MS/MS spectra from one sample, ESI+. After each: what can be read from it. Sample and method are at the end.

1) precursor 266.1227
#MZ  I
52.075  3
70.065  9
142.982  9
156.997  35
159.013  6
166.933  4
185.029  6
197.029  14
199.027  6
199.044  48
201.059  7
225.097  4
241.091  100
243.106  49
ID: No confident match or formula. It comes off at 5.7 min.

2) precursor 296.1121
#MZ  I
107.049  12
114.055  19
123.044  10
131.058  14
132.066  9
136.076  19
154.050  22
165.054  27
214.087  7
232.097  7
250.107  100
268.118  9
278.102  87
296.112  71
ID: Ion formula C14H18NO6+; adduct and structure open. It comes off at 5.8 min.
Assigned peaks: m/z 107.049 C7H7O+; m/z 114.055 C5H8NO2+; m/z 123.044 C7H7O2+; m/z 132.066 C5H10NO3+; m/z 136.076 C8H10NO+; m/z 154.050 C7H8NO3+; m/z 165.054 C9H9O3+; m/z 214.087 C13H12NO2+ (loss of CH6O4); m/z 232.097 C13H14NO3+ (loss of CH2O2 + H2O); m/z 250.107 C13H16NO4+ (loss of CH2O2); m/z 268.118 C13H18NO5+ (loss of CO); m/z 278.102 C14H16NO5+ (loss of H2O); m/z 296.112 C14H18NO6+ (precursor)

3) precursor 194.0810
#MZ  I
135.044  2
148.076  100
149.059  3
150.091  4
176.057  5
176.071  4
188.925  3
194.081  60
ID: Ion formula C10H12NO3+; adduct and structure open. It comes off at 5.7 min.
Assigned peaks: m/z 148.076 C9H10NO+ (loss of CH2O2); m/z 150.091 C9H12NO+ (loss of CO2); m/z 194.081 C10H12NO3+ (precursor)

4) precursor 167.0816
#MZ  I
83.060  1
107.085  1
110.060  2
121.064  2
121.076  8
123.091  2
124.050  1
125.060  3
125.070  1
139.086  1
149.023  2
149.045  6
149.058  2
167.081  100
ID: Ion formula C8H11N2O2+; adduct and structure open. It comes off at 5.8 min.
Assigned peaks: m/z 83.060 C4H7N2+ (loss of C4H4O2); m/z 110.060 C6H8NO+ (loss of C2H3NO); m/z 121.076 C7H9N2+ (loss of CH2O2); m/z 123.091 C7H11N2+ (loss of CO2); m/z 125.060 C7H9O2+ (loss of CH2N2); m/z 139.086 C7H11N2O+ (loss of CO); m/z 167.081 C8H11N2O2+ (precursor)

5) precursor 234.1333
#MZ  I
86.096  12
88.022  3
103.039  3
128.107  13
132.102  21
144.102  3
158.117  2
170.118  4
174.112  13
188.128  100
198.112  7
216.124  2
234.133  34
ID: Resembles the [M+H]+ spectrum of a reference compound (CC(C)CC(NCC(O)C(O)CO)C(=O)O, m/z 236.1492); the precursor differs by -H2. Likely C10H19NO5, observed as [M+H]+. The scaffold is a hypothesis. It comes off at 5.6 min.
Assigned peaks: m/z 86.096 C5H12N+; m/z 132.102 C6H14NO2+; m/z 144.102 C7H14NO2+ (loss of C3H6O3); m/z 170.118 C9H16NO2+ (loss of CH2O2 + H2O); m/z 188.128 C9H18NO3+ (loss of CH2O2); m/z 198.112 C10H16NO3+ (loss of 2 H2O); m/z 216.124 C10H18NO4+ (loss of H2O); m/z 234.133 C10H20NO5+ (precursor)

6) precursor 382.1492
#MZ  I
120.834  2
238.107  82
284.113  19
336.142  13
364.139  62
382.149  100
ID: Ion C18H24NO8+, likely [M+H]+ of C18H23NO8; structure open. It comes off at 5.7 min.
Assigned peaks: m/z 238.107 C12H16NO4+; m/z 284.113 C13H18NO6+ (loss of C5H6O2); m/z 364.139 C18H22NO7+ (loss of H2O); m/z 382.149 C18H24NO8+ (precursor)

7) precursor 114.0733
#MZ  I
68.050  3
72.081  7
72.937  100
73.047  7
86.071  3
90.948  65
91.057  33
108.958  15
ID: No confident match or formula. It comes off at 5.6 min.

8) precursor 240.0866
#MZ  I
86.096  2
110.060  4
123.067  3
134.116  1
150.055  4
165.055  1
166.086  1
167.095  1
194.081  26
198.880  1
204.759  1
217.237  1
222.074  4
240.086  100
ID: Ion C11H14NO5+, likely [M+H]+ of C11H13NO5; structure open. Likely class: Carboxylic acids and derivatives. It comes off at 5.1 min.
Candidates for C11H13NO5 [M+H]+, with the chance of each: 0.16 CC(C(=O)O)N1C(=O)C2C3CCC(O3)C2C1=O; 0.84 other
Assigned peaks: m/z 110.060 C6H8NO+; m/z 150.055 C8H8NO2+ (loss of C3H6O3); m/z 165.055 C9H9O3+ (loss of C2H5NO2); m/z 166.086 C9H12NO2+ (loss of C2H2O3); m/z 194.081 C10H12NO3+ (loss of CH2O2); m/z 240.086 C11H14NO5+ (precursor)

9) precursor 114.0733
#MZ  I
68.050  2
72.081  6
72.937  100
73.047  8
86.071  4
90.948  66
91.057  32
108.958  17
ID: No confident match or formula. It comes off at 5.9 min.

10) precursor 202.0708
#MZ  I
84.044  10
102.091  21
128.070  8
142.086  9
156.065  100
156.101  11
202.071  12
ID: Ion C8H12NO5+, likely [M+H]+ of C8H11NO5; structure open. It comes off at 5.4 min.
Candidates for C8H11NO5 [M+H]+, with the chance of each: 0.43 1-(1-carboxyethyl)-5-oxopyrrolidine-2-carboxylic acid, CC(C(=O)O)N1C(=O)CCC1C(=O)O; 0.05 1-(2-carboxyethyl)-5-oxopyrrolidine-2-carboxylic acid, O=C(O)CCN1C(=O)CCC1C(=O)O; 0.52 other
Assigned peaks: m/z 84.044 C4H6NO+; m/z 102.091 C5H12NO+ (loss of C3O4); m/z 128.070 C6H10NO2+ (loss of C2H2O3); m/z 156.065 C7H10NO3+ (loss of CH2O2); m/z 202.071 C8H12NO5+ (precursor)

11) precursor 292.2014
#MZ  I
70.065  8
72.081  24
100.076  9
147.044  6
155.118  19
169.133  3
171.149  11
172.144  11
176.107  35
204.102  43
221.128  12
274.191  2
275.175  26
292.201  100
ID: Ion formula C16H26N3O2+; adduct and structure open. It comes off at 5.8 min.
Assigned peaks: m/z 70.065 C4H8N+; m/z 72.081 C4H10N+; m/z 100.076 C5H10NO+; m/z 147.044 C9H7O2+; m/z 155.118 C8H15N2O+; m/z 169.133 C9H17N2O+; m/z 171.149 C9H19N2O+; m/z 172.144 C8H18N3O+; m/z 176.107 C11H14NO+; m/z 204.102 C12H14NO2+ (loss of C4H12N2); m/z 221.128 C12H17N2O2+ (loss of C4H9N); m/z 274.191 C16H24N3O+ (loss of H2O); m/z 275.175 C16H23N2O2+ (loss of NH3); m/z 292.201 C16H26N3O2+ (precursor)

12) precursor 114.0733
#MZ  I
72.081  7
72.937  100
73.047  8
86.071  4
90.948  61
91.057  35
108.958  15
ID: No annotation. It comes off at 5.7 min.

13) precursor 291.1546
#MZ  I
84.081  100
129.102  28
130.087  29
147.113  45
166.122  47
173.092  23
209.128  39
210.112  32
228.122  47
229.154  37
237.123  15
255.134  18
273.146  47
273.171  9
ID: Unassigned. It comes off at 5.6 min.

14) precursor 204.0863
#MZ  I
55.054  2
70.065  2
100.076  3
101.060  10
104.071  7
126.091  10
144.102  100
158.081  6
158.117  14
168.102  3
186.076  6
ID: Ion formula C8H14NO5+; adduct and structure open. Likely class: Carboxylic acids and derivatives. It comes off at 4.9 min.
Assigned peaks: m/z 101.060 C5H9O2+; m/z 104.071 C4H10NO2+; m/z 126.091 C7H12NO+ (loss of CH2O4); m/z 158.081 C7H12NO3+ (loss of CH2O2); m/z 186.076 C8H12NO4+ (loss of H2O)

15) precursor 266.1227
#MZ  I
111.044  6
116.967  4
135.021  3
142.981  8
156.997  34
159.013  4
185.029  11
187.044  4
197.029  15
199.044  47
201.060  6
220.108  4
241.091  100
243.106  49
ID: Not annotated. It comes off at 5.8 min.

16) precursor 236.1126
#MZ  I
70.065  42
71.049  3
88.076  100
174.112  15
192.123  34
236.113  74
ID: Ion formula C9H18NO6+; adduct and structure open. It comes off at 4.9 min.
Assigned peaks: m/z 70.065 C4H8N+; m/z 88.076 C4H10NO+; m/z 174.112 C8H16NO3+ (loss of CH2O3); m/z 192.123 C8H18NO4+ (loss of CO2); m/z 236.113 C9H18NO6+ (precursor)

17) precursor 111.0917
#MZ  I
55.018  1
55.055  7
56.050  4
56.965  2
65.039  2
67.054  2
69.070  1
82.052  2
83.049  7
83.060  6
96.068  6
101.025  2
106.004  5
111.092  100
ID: Ion formula C6H11N2+; adduct and structure open. It comes off at 5.6 min.
Assigned peaks: m/z 55.055 C4H7+ (loss of C2H4N2); m/z 56.050 C3H6N+ (loss of C3H5N); m/z 65.039 C5H5+ (loss of CH6N2); m/z 67.054 C5H7+ (loss of CH4N2); m/z 69.070 C5H9+ (loss of CH2N2); m/z 83.060 C4H7N2+ (loss of C2H4); m/z 111.092 C6H11N2+ (precursor)

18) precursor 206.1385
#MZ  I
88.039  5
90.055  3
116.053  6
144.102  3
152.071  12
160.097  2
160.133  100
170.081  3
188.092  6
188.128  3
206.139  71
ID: Ion C9H20NO4+, likely [M+H]+ of C9H19NO4; structure open. It comes off at 5.8 min.
Candidates for C9H19NO4 [M+H]+, with the chance of each: 0.19 CCC(C)C(NC(C)C(O)O)C(=O)O; 0.04 CC(C)CC(NC(C)C(O)O)C(=O)O; 0.77 other
Assigned peaks: m/z 88.039 C3H6NO2+; m/z 160.133 C8H18NO2+ (loss of CH2O2); m/z 206.139 C9H20NO4+ (precursor)

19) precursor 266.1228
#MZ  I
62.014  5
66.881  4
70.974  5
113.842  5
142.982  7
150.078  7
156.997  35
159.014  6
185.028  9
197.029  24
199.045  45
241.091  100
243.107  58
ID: No confident match or formula. It comes off at 4.9 min.

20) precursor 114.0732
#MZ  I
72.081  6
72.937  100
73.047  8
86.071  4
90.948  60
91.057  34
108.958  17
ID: No annotation. It comes off at 5.2 min.

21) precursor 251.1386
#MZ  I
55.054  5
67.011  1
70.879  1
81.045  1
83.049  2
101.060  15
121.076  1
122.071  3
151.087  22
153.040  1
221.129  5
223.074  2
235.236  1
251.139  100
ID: Ion formula C13H19N2O3+; adduct and structure open. Another ion of the same compound would help confirm this. It comes off at 5.0 min.
Assigned peaks: m/z 55.054 C4H7+; m/z 81.045 C4H5N2+; m/z 83.049 C5H7O+; m/z 101.060 C5H9O2+; m/z 121.076 C7H9N2+; m/z 151.087 C8H11N2O+; m/z 221.129 C12H17N2O2+ (loss of CH2O); m/z 251.139 C13H19N2O3+ (precursor)

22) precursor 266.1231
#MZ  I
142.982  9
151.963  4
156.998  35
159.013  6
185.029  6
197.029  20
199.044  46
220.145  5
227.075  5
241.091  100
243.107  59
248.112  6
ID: Unknown. It comes off at 5.1 min.

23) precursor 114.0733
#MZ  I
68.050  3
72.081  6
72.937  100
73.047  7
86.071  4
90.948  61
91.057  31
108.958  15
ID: Unknown. It comes off at 5.3 min.

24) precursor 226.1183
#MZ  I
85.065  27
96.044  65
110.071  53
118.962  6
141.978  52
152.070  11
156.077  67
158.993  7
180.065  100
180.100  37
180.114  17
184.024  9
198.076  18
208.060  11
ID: Ion C10H16N3O3+, likely [M+H]+ of C10H15N3O3; structure open. It comes off at 5.6 min.
Assigned peaks: m/z 85.065 C5H9O+; m/z 96.044 C5H6NO+; m/z 110.071 C5H8N3+; m/z 152.070 C8H10NO2+ (loss of C2H6N2O); m/z 156.077 C6H10N3O2+ (loss of C4H6O); m/z 180.065 C9H10NO3+ (loss of CH6N2); m/z 180.114 C9H14N3O+ (loss of CH2O2)

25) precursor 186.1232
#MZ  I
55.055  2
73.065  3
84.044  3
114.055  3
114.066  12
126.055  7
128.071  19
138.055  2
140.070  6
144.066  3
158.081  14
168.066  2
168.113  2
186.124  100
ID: Ion formula C8H16N3O2+; adduct and structure open. It comes off at 5.0 min.
Assigned peaks: m/z 55.055 C4H7+; m/z 73.065 C4H9O+; m/z 84.044 C4H6NO+; m/z 114.055 C5H8NO2+ (loss of C3H8N2); m/z 114.066 C4H8N3O+ (loss of C4H8O); m/z 126.055 C6H8NO2+ (loss of C2H8N2); m/z 128.071 C6H10NO2+ (loss of C2H6N2); m/z 140.070 C7H10NO2+ (loss of CH6N2); m/z 168.113 C8H14N3O+ (loss of H2O); m/z 186.124 C8H16N3O2+ (precursor)

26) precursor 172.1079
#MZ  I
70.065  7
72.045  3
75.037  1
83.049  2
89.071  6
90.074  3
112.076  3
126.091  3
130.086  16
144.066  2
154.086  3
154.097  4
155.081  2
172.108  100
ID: Ion C7H14N3O2+, likely [M+H]+ of C7H13N3O2; structure open. It comes off at 5.6 min.
Candidates for C7H13N3O2 [M+H]+, with the chance of each: 0.25 2-(1-carbamimidoylpyrrolidin-2-yl)acetic acid, N=C(N)N1CCCC1CC(=O)O; 0.75 other
Assigned peaks: m/z 70.065 C4H8N+; m/z 72.045 C3H6NO+; m/z 83.049 C5H7O+ (loss of C2H7N3O); m/z 89.071 C3H9N2O+ (loss of C4H5NO); m/z 112.076 C6H10NO+ (loss of CH4N2O); m/z 130.086 C6H12NO2+ (loss of CH2N2); m/z 154.097 C7H12N3O+ (loss of H2O); m/z 155.081 C7H11N2O2+ (loss of NH3); m/z 172.108 C7H14N3O2+ (precursor)

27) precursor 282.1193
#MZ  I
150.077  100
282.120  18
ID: Ion formula C11H16N5O4+; adduct and structure open. It comes off at 5.1 min.
Assigned peaks: m/z 150.077 C6H8N5+; m/z 282.120 C11H16N5O4+ (precursor)

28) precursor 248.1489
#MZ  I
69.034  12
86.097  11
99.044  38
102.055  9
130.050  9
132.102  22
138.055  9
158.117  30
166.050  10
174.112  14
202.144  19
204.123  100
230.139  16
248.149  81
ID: Ion C11H22NO5+, likely [M+H]+ of C11H21NO5; structure open. It comes off at 5.7 min.
Assigned peaks: m/z 69.034 C4H5O+; m/z 86.097 C5H12N+; m/z 99.044 C5H7O2+; m/z 102.055 C4H8NO2+; m/z 130.050 C5H8NO3+; m/z 132.102 C6H14NO2+; m/z 158.117 C8H16NO2+ (loss of C3H6O3); m/z 174.112 C8H16NO3+ (loss of C3H6O2); m/z 202.144 C10H20NO3+ (loss of CH2O2); m/z 204.123 C9H18NO4+ (loss of C2H4O); m/z 230.139 C11H20NO4+ (loss of H2O); m/z 248.149 C11H22NO5+ (precursor)

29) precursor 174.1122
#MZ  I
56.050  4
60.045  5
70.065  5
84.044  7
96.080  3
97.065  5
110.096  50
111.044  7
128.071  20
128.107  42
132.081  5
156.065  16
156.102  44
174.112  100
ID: Level 3: related to the [M+H]+ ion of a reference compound, CC(O)CNC(C)C(=O)O, with +C2H2 (+26.0157 Da). Formula C8H15NO3, [M+H]+. Likely change: C2H2 more (two carbons and a double bond). The scaffold is a hypothesis. It comes off at 5.0 min.
Assigned peaks: m/z 70.065 C4H8N+; m/z 84.044 C4H6NO+ (loss of C4H10O2); m/z 96.080 C6H10N+ (loss of C2H6O3); m/z 110.096 C7H12N+ (loss of CH2O2 + H2O); m/z 128.071 C6H10NO2+ (loss of C2H6O); m/z 128.107 C7H14NO+ (loss of CH2O2); m/z 156.102 C8H14NO2+ (loss of H2O); m/z 174.112 C8H16NO3+ (precursor)

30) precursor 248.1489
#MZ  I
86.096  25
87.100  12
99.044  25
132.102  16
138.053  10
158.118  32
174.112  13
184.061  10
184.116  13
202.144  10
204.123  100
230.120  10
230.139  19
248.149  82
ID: Ion C11H22NO5+, likely [M+H]+ of C11H21NO5; structure open. It comes off at 5.3 min.
Assigned peaks: m/z 86.096 C5H12N+; m/z 99.044 C5H7O2+; m/z 132.102 C6H14NO2+; m/z 158.118 C8H16NO2+ (loss of C3H6O3); m/z 174.112 C8H16NO3+ (loss of C3H6O2); m/z 202.144 C10H20NO3+ (loss of CH2O2); m/z 204.123 C9H18NO4+ (loss of C2H4O); m/z 230.139 C11H20NO4+ (loss of H2O); m/z 248.149 C11H22NO5+ (precursor)

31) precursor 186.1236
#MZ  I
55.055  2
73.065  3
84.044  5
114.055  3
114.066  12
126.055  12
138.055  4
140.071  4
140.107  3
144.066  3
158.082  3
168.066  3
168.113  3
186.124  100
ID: Ion formula C8H16N3O2+; adduct and structure open. It comes off at 5.5 min.
Assigned peaks: m/z 55.055 C4H7+; m/z 73.065 C4H9O+; m/z 84.044 C4H6NO+; m/z 114.055 C5H8NO2+ (loss of C3H8N2); m/z 114.066 C4H8N3O+ (loss of C4H8O); m/z 126.055 C6H8NO2+ (loss of C2H8N2); m/z 140.071 C7H10NO2+ (loss of CH6N2); m/z 168.113 C8H14N3O+ (loss of H2O); m/z 186.124 C8H16N3O2+ (precursor)

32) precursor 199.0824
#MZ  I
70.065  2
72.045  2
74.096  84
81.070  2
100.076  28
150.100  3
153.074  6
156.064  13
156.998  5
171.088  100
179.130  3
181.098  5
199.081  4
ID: Ion C7H11N4O3+, likely [M+H]+ of C7H10N4O3; structure open. It comes off at 5.6 min.
Candidates for C7H10N4O3 [M+H]+, with the chance of each: 0.23 6-Amino-5-(N-methylformylamino)-1-methyluracil, CN(C=O)c1c(N)n(C)c(=O)[nH]c1=O; 0.77 other
Assigned peaks: m/z 100.076 C5H10NO+ (loss of C2HN3O2); m/z 156.064 C5H8N4O2+•; m/z 171.088 C6H11N4O2+ (loss of CO); m/z 199.081 C7H11N4O3+ (precursor)

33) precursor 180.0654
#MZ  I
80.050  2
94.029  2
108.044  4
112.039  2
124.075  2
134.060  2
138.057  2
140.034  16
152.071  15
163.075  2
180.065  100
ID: Ion formula C9H10NO3+; adduct and structure open. Likely class: Pyridines and derivatives. Possibly formed in the source. It comes off at 5.6 min.
Assigned peaks: m/z 80.050 C5H6N+; m/z 94.029 C5H4NO+ (loss of C4H6O2); m/z 108.044 C6H6NO+ (loss of C3H4O2); m/z 112.039 C5H6NO2+ (loss of C4H4O); m/z 124.075 C7H10NO+ (loss of C2O2); m/z 134.060 C8H8NO+ (loss of CH2O2); m/z 140.034 C6H6NO3+ (loss of C3H4); m/z 152.071 C8H10NO2+ (loss of CO); m/z 180.065 C9H10NO3+ (precursor)

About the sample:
Organism or sample type: Homo sapiens
Method: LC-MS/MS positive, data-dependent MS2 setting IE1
Treatment: vegan diet
Extract: lyophilized
Material: stool
Title: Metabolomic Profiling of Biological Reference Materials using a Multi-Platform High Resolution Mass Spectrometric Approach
